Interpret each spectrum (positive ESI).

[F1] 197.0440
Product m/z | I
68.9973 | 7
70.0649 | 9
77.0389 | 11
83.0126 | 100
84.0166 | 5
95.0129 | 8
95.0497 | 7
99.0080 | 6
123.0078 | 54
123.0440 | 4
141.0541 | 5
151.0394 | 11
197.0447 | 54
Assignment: C9H9O5+; most likely C9H8O5 as [M+H]+. No structure assigned. It comes off at 4.8 min.
Possible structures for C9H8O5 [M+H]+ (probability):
- Cc1c(O)cc(C=CC(=O)O)oc1=O (in silico) 0.19
- none of these 0.81
Fragment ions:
- 68.9973 C3HO2+
- 77.0389 C6H5+
- 83.0126 C4H3O2+
- 95.0129 C5H3O2+
- 95.0497 C6H7O+
- 99.0080 C4H3O3+ (C5H6O2 lost)
- 123.0440 C7H7O2+ (C2H2O3 lost)
- 141.0541 C7H9O3+ (C2O2 lost)
- 151.0394 C8H7O3+ (CH2O2 lost)
- 197.0447 C9H9O5+ (precursor)

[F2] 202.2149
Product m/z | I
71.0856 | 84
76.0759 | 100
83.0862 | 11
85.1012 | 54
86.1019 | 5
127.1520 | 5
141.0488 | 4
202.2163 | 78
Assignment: C12H28NO+; most likely C12H27NO as [M+H]+. No structure assigned. It comes off at 4.4 min.
Fragment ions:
- 71.0856 C5H11+
- 76.0759 C3H10NO+
- 83.0862 C6H11+
- 85.1012 C6H13+
- 202.2163 C12H28NO+ (precursor)

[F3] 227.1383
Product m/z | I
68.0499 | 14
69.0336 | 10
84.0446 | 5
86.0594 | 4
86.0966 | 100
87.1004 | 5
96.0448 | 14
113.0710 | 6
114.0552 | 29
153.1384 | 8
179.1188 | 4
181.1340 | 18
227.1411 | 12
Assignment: C11H19N2O3+; most likely C11H18N2O3 as [M+H]+. No structure assigned. Likely class: Carboxylic acids and derivatives. It comes off at 4.4 min.
Possible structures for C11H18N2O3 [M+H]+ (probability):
- CC(C)CC1NC(=O)C2C(O)CCN2C1=O 0.06
- CCC(C)C1NC(=O)C2C(O)CCN2C1=O 0.06
- CC(C)CC1N=C(O)C2CCC(O)N2C1=O 0.05
- Staphyloamide A, CCC(C)C1NC(=O)C2(O)CCCN2C1=O 0.04
- none of these 0.79
Fragment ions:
- 68.0499 C4H6N+
- 69.0336 C4H5O+
- 84.0446 C4H6NO+
- 86.0594 C4H8NO+
- 86.0966 C5H12N+
- 96.0448 C5H6NO+
- 113.0710 C5H9N2O+
- 114.0552 C5H8NO2+
- 153.1384 C9H17N2+ (C2H2O3 lost)
- 179.1188 C10H15N2O+ (CH4O2 lost)
- 181.1340 C10H17N2O+ (CH2O2 lost)
- 227.1411 C11H19N2O3+ (precursor)

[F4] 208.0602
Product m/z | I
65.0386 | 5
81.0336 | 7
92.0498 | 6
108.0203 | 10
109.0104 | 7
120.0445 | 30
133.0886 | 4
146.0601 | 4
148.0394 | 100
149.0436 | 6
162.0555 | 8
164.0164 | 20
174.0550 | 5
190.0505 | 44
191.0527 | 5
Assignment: C10H10NO4+; most likely C10H9NO4 as [M+H]+. No structure assigned. It comes off at 4.6 min.
Fragment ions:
- 65.0386 C5H5+
- 81.0336 C5H5O+
- 92.0498 C6H6N+
- 120.0445 C7H6NO+ (C3H4O3 lost)
- 146.0601 C9H8NO+ (CH2O3 lost)
- 148.0394 C8H6NO2+ (C2H4O2 lost)
- 162.0555 C9H8NO2+ (CH2O2 lost)
- 190.0505 C10H8NO3+ (H2O lost)

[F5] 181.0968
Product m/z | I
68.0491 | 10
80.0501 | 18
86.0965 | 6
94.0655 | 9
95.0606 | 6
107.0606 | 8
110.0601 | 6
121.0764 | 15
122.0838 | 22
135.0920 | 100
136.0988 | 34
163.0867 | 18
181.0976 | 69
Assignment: The ion is C9H13N2O2+. It comes off at 4.4 min.
Fragment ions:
- 68.0491 C4H6N+
- 80.0501 C5H6N+
- 94.0655 C6H8N+ (C3H5NO2 lost)
- 95.0606 C5H7N2+ (C4H6O2 lost)
- 107.0606 C6H7N2+ (C3H6O2 lost)
- 110.0601 C6H8NO+ (C3H5NO lost)
- 121.0764 C7H9N2+ (C2H4O2 lost)
- 122.0838 C7H10N2+•
- 135.0920 C8H11N2+ (CH2O2 lost)
- 136.0988 C8H12N2+•
- 163.0867 C9H11N2O+ (H2O lost)
- 181.0976 C9H13N2O2+ (precursor)

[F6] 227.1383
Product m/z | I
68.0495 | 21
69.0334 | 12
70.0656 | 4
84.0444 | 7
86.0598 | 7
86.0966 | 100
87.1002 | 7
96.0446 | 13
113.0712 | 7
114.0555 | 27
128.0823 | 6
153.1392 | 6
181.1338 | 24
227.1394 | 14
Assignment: C11H19N2O3+; most likely C11H18N2O3 as [M+H]+. No structure assigned. Likely class: Carboxylic acids and derivatives. It comes off at 4.4 min.
Possible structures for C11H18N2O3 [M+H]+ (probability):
- CC(C)CC1NC(=O)C2C(O)CCN2C1=O 0.06
- CCC(C)C1NC(=O)C2C(O)CCN2C1=O 0.06
- CC(C)CC1N=C(O)C2CCC(O)N2C1=O 0.05
- Staphyloamide A, CCC(C)C1NC(=O)C2(O)CCCN2C1=O 0.04
- none of these 0.79
Fragment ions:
- 68.0495 C4H6N+
- 69.0334 C4H5O+
- 70.0656 C4H8N+
- 84.0444 C4H6NO+
- 86.0598 C4H8NO+
- 86.0966 C5H12N+
- 96.0446 C5H6NO+
- 113.0712 C5H9N2O+
- 114.0555 C5H8NO2+
- 153.1392 C9H17N2+ (C2H2O3 lost)
- 181.1338 C10H17N2O+ (CH2O2 lost)
- 227.1394 C11H19N2O3+ (precursor)

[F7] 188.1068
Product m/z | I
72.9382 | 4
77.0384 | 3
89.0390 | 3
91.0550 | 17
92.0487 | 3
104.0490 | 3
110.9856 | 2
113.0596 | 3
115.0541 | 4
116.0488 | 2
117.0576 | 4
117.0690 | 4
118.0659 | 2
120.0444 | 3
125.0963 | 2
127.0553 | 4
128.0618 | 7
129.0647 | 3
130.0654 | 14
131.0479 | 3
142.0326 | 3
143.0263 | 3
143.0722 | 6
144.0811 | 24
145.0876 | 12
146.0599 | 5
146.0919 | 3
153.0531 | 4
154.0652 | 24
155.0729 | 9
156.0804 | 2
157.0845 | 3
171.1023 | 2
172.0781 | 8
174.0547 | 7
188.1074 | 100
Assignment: The ion is C12H14NO+. It comes off at 4.4 min.
Fragment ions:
- 77.0384 C6H5+
- 89.0390 C7H5+ (C5H9NO lost)
- 91.0550 C7H7+ (C5H7NO lost)
- 92.0487 C6H6N+ (C6H8O lost)
- 104.0490 C7H6N+ (C5H8O lost)
- 115.0541 C9H7+ (C3H7NO lost)
- 116.0488 C8H6N+ (C4H8O lost)
- 117.0576 C8H7N+•
- 117.0690 C9H9+ (C3H5NO lost)
- 118.0659 C8H8N+ (C4H6O lost)
- 120.0444 C7H6NO+ (C5H8 lost)
- 128.0618 C10H8+•
- 130.0654 C9H8N+ (C3H6O lost)
- 143.0722 C10H9N+•
- 144.0811 C10H10N+ (C2H4O lost)
- 146.0599 C9H8NO+ (C3H6 lost)
- 154.0652 C11H8N+ (CH6O lost)
- 155.0729 C11H9N+•
- 156.0804 C11H10N+ (CH4O lost)
- 188.1074 C12H14NO+ (precursor)

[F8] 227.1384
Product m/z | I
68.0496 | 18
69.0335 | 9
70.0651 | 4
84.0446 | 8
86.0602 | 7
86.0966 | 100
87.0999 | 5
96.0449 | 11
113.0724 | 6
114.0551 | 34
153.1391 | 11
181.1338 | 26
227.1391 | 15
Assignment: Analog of Isoleucylglutamate (CCC(C)C(N)C(=O)NC(CCC(=O)O)C(=O)O); mass difference -34.0055, -H2O2. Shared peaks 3, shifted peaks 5. That gives C11H18N2O3 ([M+H]+). The scaffold is a hypothesis. It comes off at 4.5 min.
Fragment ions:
- 68.0496 C4H6N+
- 70.0651 C4H8N+
- 84.0446 C4H6NO+
- 86.0602 C4H8NO+
- 86.0966 C5H12N+
- 96.0449 C5H6NO+
- 114.0551 C5H8NO2+
- 181.1338 C10H17N2O+ (CH2O2 lost)
- 227.1391 C11H19N2O3+ (precursor)

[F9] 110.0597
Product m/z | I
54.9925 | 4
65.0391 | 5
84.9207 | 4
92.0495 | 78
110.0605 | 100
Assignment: C6H8NO+; most likely C6H7NO as [M+H]+. No structure assigned. It comes off at 4.6 min.
Possible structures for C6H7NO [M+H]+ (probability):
- 2-aminophenol, Nc1ccccc1O 0.22
- none of these 0.78
Fragment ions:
- 65.0391 C5H5+ (CH3NO lost)
- 92.0495 C6H6N+ (H2O lost)
- 110.0605 C6H8NO+ (precursor)

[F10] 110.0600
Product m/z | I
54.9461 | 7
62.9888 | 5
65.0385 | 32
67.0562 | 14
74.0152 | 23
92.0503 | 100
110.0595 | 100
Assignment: The ion is C6H8NO+. It comes off at 4.8 min.
Fragment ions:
- 65.0385 C5H5+ (CH3NO lost)
- 92.0503 C6H6N+ (H2O lost)
- 110.0595 C6H8NO+ (precursor)

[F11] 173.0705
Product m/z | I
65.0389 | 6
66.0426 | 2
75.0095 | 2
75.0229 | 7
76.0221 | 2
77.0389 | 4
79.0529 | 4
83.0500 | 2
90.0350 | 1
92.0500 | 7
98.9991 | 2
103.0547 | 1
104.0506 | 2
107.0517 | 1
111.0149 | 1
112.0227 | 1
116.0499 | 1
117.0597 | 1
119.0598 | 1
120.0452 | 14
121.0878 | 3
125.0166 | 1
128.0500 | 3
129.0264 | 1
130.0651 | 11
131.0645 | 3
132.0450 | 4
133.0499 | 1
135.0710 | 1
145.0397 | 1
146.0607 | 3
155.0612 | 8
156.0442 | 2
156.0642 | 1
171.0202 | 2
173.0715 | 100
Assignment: The ion is C10H9N2O+. It comes off at 4.5 min.
Fragment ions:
- 65.0389 C5H5+
- 77.0389 C6H5+ (C4H4N2O lost)
- 92.0500 C6H6N+ (C4H3NO lost)
- 103.0547 C8H7+ (C2H2N2O lost)
- 116.0499 C8H6N+ (C2H3NO lost)
- 119.0598 C7H7N2+ (C3H2O lost)
- 120.0452 C7H6NO+ (C3H3N lost)
- 128.0500 C9H6N+ (CH3NO lost)
- 130.0651 C9H8N+ (HNCO lost)
- 132.0450 C8H6NO+ (C2H3N lost)
- 145.0397 C8H5N2O+ (C2H4 lost)
- 146.0607 C9H8NO+ (HCN lost)
- 155.0612 C10H7N2+ (H2O lost)
- 156.0442 C10H6NO+ (NH3 lost)
- 173.0715 C10H9N2O+ (precursor)

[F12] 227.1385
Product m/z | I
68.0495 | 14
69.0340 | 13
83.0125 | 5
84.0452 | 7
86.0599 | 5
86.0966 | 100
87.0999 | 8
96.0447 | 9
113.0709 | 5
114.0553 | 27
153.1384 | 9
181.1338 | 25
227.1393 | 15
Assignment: C11H19N2O3+; most likely C11H18N2O3 as [M+H]+. No structure assigned. It comes off at 4.4 min.
Possible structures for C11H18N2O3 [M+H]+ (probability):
- CC(C)CC1NC(=O)C2C(O)CCN2C1=O 0.06
- CCC(C)C1NC(=O)C2C(O)CCN2C1=O 0.06
- CC(C)CC1N=C(O)C2CCC(O)N2C1=O 0.05
- Staphyloamide A, CCC(C)C1NC(=O)C2(O)CCCN2C1=O 0.04
- none of these 0.79
Fragment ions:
- 68.0495 C4H6N+
- 69.0340 C4H5O+
- 83.0125 C4H3O2+
- 84.0452 C4H6NO+
- 86.0599 C4H8NO+
- 86.0966 C5H12N+
- 96.0447 C5H6NO+
- 113.0709 C5H9N2O+
- 114.0553 C5H8NO2+
- 153.1384 C9H17N2+ (C2H2O3 lost)
- 181.1338 C10H17N2O+ (CH2O2 lost)
- 227.1393 C11H19N2O3+ (precursor)

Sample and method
Species: Penicillium chrysogenum
Mass spectrometer: impact II
Study design: A set of extracts from Amazonian fungal strains (endophytes, soil and sediment fungi) analyzed by LC-MS on an Impact II instrument. Runs are different species, with no treatment groups.
Preparation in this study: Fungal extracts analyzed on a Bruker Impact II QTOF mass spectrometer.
Material: fungal extract
Dataset: Set of Amazonian fungal strains part 3
